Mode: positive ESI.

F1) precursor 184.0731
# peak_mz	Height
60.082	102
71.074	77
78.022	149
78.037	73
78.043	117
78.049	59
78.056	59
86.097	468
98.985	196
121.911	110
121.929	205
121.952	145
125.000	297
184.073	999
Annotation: Ion formula C5H15NO4P+; adduct and structure open. Possibly formed in the source. Eluted at 2.2 min.
Annotated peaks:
184.073 precursor
125.000 C2H6O4P+
98.985 H4O4P+
86.097 C5H12N+
60.082 C3H10N+

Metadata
Source: Mus musculus
MS platform: Thermo Q Exactive HF hybrid Orbitrap
Preparation in this study: Cell pellets extracted with 80% methanol plus amino acid standards, bead homogenized, dried, reconstituted in water; ZIC-pHILIC column, Q Exactive HF, polarity switching data-dependent acquisition.
Treatment: vehicle (control)
Material: cultured cells
Run details: chromatography: HILIC; SeQuant ZIC- pHILIC (150 x 2.1mm, 5um); vehicle: Vehicle
Study: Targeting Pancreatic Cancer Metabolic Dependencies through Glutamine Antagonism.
